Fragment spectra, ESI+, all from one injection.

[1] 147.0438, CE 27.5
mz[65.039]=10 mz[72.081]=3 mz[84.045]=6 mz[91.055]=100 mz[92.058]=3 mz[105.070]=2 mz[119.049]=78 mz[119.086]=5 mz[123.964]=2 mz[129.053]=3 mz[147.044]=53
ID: Ion formula C9H7O2+; adduct and structure open. Estimated probability 1.00.
Annotated peaks: m/z 65.039 C5H5+ (loss of C4H2O2) | m/z 91.055 C7H7+ (loss of C2O2) | m/z 119.049 C8H7O+ (loss of CO) | m/z 147.044 C9H7O2+ (precursor)

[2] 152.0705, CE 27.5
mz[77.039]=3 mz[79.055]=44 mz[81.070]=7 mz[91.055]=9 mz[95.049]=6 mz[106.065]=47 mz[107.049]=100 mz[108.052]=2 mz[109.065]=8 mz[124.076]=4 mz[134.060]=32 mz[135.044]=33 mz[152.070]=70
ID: Level 2: Norepinephrine | C8H11NO3 | [M+H-H2O]+ | NCC(O)c1ccc(O)c(O)c1.
Annotated peaks: m/z 77.039 C6H5+ phenyl | m/z 79.055 C6H7+ (loss of C2H3NO2) | m/z 81.070 C6H9+ (loss of C2HNO2) | m/z 91.055 C7H7+ benzyl/tropylium | m/z 95.049 C6H7O+ (loss of C2H3NO) | m/z 106.065 C7H8N+ (loss of CH2O2) | m/z 107.049 C7H7O+ (loss of CH3NO) | m/z 109.065 C7H9O+ (loss of HNCO) | m/z 124.076 C7H10NO+ (loss of CO) | m/z 134.060 C8H8NO+ (loss of H2O) | m/z 135.044 C8H7O2+ (loss of NH3) | m/z 152.070 C8H10NO2+ (precursor)

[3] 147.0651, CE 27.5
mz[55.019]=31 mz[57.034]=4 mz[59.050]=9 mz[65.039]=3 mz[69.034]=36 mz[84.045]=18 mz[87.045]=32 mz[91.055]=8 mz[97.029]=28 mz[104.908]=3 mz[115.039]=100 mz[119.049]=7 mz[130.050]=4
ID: C6H11O4+; most likely C6H10O4 as [M+H]+. No structure assigned. Estimated probability 0.90.
Annotated peaks: m/z 55.019 C3H3O+ (loss of C3H8O3) | m/z 59.050 C3H7O+ (loss of C3H4O3) | m/z 69.034 C4H5O+ (loss of C2H6O3) | m/z 87.045 C4H7O2+ (loss of C2H4O2) | m/z 97.029 C5H5O2+ (loss of CH6O2) | m/z 115.039 C5H7O3+ (loss of CH4O)
Ranked candidates: Dimethyl succinate, COC(=O)CCC(=O)OC as [M+H]+, p=33% | Methyl alpha-arabinofuranoside, COC1OC(CO)C(O)C1O as [M+H-H2O]+, p=6% | methyl 5-hydroxy-4-oxopentanoate, COC(=O)CCC(=O)CO as [M+H]+, p=4% | other, p=57%

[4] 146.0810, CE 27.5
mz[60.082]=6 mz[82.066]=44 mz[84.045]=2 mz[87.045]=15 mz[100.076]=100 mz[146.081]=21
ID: C6H12NO3+; most likely C6H11NO3 as [M+H]+. No structure assigned. Estimated probability 0.99.
Annotated peaks: m/z 60.082 C3H10N+ (loss of C3H2O3) | m/z 82.066 C5H8N+ (loss of CH2O2 + H2O) | m/z 87.045 C4H7O2+ (loss of C2H5NO) | m/z 100.076 C5H10NO+ (loss of CH2O2) | m/z 146.081 C6H12NO3+ (precursor)
Ranked candidates for C6H11NO3 [M+H]+: CN1CC(O)CC1C(=O)O, p=30% | O=C(O)C1CCC(O)CN1, p=9% | other, p=61%

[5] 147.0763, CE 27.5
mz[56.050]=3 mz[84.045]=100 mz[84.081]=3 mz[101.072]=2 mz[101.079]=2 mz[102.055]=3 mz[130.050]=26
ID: C5H10N2O3, seen as [M+H]+. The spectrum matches Glutamine, N=C(O)CCC(N)C(=O)O (MSI level 2).
Annotated peaks: m/z 56.050 C3H6N+ (loss of C2H5NO3) | m/z 84.045 C4H6NO+ (loss of CH5NO2) | m/z 101.072 C4H9N2O+ (loss of CH2O2) | m/z 102.055 C4H8NO2+ (loss of CH3NO) | m/z 130.050 C5H8NO3+ (loss of NH3)

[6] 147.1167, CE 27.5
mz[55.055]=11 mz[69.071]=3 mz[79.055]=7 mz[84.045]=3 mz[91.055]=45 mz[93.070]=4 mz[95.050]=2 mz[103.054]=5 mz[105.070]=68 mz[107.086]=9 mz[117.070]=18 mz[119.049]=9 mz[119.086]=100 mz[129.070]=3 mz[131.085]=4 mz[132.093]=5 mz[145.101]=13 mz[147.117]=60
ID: Ion formula C11H15+; adduct and structure open. Estimated probability 1.00.
Annotated peaks: m/z 55.055 C4H7+ (loss of C7H8) | m/z 79.055 C6H7+ (loss of C5H8) | m/z 91.055 C7H7+ (loss of C4H8) | m/z 93.070 C7H9+ (loss of C4H6) | m/z 103.054 C8H7+ (loss of C3H8) | m/z 105.070 C8H9+ (loss of C3H6) | m/z 107.086 C8H11+ (loss of C3H4) | m/z 117.070 C9H9+ (loss of C2H6) | m/z 119.086 C9H11+ (loss of C2H4) | m/z 147.117 C11H15+ (precursor)

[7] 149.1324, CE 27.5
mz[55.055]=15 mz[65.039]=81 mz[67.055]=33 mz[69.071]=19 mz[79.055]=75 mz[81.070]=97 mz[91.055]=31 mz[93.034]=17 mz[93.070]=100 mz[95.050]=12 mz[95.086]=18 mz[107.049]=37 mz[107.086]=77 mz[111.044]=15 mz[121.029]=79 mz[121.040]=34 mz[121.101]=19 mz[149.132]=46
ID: Ion formula C11H17+; adduct and structure open. Estimated probability 1.00.
Annotated peaks: m/z 55.055 C4H7+ (loss of C7H10) | m/z 65.039 C5H5+ (loss of C6H12) | m/z 67.055 C5H7+ (loss of C6H10) | m/z 69.071 C5H9+ (loss of C6H8) | m/z 79.055 C6H7+ (loss of C5H10) | m/z 81.070 C6H9+ (loss of C5H8) | m/z 91.055 C7H7+ (loss of C4H10) | m/z 93.070 C7H9+ (loss of C4H8) | m/z 95.086 C7H11+ (loss of C4H6) | m/z 107.086 C8H11+ (loss of C3H6) | m/z 121.101 C9H13+ (loss of C2H4) | m/z 149.132 C11H17+ (precursor)

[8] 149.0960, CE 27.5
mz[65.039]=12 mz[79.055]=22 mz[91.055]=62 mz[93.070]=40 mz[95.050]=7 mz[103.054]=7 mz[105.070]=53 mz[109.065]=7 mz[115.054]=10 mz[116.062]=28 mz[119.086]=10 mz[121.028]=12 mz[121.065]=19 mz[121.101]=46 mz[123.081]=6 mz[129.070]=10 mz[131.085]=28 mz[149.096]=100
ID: Ion formula C10H13O+; adduct and structure open. Estimated probability 1.00.
Annotated peaks: m/z 65.039 C5H5+ (loss of C5H8O) | m/z 79.055 C6H7+ (loss of C4H6O) | m/z 91.055 C7H7+ (loss of C3H6O) | m/z 93.070 C7H9+ (loss of C3H4O) | m/z 95.050 C6H7O+ (loss of C4H6) | m/z 103.054 C8H7+ (loss of C2H6O) | m/z 105.070 C8H9+ (loss of C2H4O) | m/z 109.065 C7H9O+ (loss of C3H4) | m/z 115.054 C9H7+ (loss of CH6O) | m/z 116.062 C9H8+• | m/z 119.086 C9H11+ (loss of CH2O) | m/z 121.065 C8H9O+ (loss of C2H4) | m/z 121.101 C9H13+ (loss of CO) | m/z 123.081 C8H11O+ (loss of C2H2) | m/z 131.085 C10H11+ (loss of H2O) | m/z 149.096 C10H13O+ (precursor)

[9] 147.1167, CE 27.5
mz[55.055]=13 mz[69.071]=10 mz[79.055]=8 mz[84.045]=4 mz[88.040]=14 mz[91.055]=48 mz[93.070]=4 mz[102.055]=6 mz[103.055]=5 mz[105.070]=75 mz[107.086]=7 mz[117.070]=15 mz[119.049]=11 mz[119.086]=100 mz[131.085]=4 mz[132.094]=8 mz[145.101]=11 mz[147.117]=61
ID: Ion formula C11H15+; adduct and structure open. Estimated probability 1.00.
Annotated peaks: m/z 55.055 C4H7+ (loss of C7H8) | m/z 69.071 C5H9+ (loss of C6H6) | m/z 79.055 C6H7+ (loss of C5H8) | m/z 91.055 C7H7+ (loss of C4H8) | m/z 103.055 C8H7+ (loss of C3H8) | m/z 105.070 C8H9+ (loss of C3H6) | m/z 107.086 C8H11+ (loss of C3H4) | m/z 117.070 C9H9+ (loss of C2H6) | m/z 119.086 C9H11+ (loss of C2H4) | m/z 147.117 C11H15+ (precursor)

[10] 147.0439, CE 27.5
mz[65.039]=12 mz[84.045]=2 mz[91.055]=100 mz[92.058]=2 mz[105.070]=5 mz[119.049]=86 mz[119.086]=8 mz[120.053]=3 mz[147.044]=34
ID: Ion formula C9H7O2+; adduct and structure open. Estimated probability 1.00.
Annotated peaks: m/z 65.039 C5H5+ (loss of C4H2O2) | m/z 91.055 C7H7+ (loss of C2O2) | m/z 119.049 C8H7O+ (loss of CO) | m/z 147.044 C9H7O2+ (precursor)

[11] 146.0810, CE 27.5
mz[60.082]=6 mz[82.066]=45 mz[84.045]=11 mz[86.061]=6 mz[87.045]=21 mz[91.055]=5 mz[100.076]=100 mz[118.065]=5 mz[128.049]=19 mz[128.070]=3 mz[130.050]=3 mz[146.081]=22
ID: C6H12NO3+; most likely C6H11NO3 as [M+H]+. No structure assigned. Estimated probability 0.95.
Annotated peaks: m/z 60.082 C3H10N+ (loss of C3H2O3) | m/z 82.066 C5H8N+ (loss of CH2O2 + H2O) | m/z 84.045 C4H6NO+ (loss of C2H6O2) | m/z 86.061 C4H8NO+ (loss of C2H4O2) | m/z 87.045 C4H7O2+ (loss of C2H5NO) | m/z 100.076 C5H10NO+ (loss of CH2O2) | m/z 146.081 C6H12NO3+ (precursor)
Ranked candidates for C6H11NO3 [M+H]+: CN1CC(O)CC1C(=O)O, p=11% | O=C(O)C1CCC(O)CN1, p=3% | other, p=86%

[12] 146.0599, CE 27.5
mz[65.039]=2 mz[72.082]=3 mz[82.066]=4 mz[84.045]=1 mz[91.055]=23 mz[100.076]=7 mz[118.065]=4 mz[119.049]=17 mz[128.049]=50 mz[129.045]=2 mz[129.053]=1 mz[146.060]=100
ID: Ion formula C9H8NO+; adduct and structure open. Estimated probability 1.00.
Annotated peaks: m/z 65.039 C5H5+ (loss of C4H3NO) | m/z 91.055 C7H7+ (loss of C2HNO) | m/z 118.065 C8H8N+ (loss of CO) | m/z 119.049 C8H7O+ (loss of HCN) | m/z 128.049 C9H6N+ (loss of H2O) | m/z 146.060 C9H8NO+ (precursor)

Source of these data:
Species named by the depositors: Clematis chinensis
Instrument: Q Exactive
Project: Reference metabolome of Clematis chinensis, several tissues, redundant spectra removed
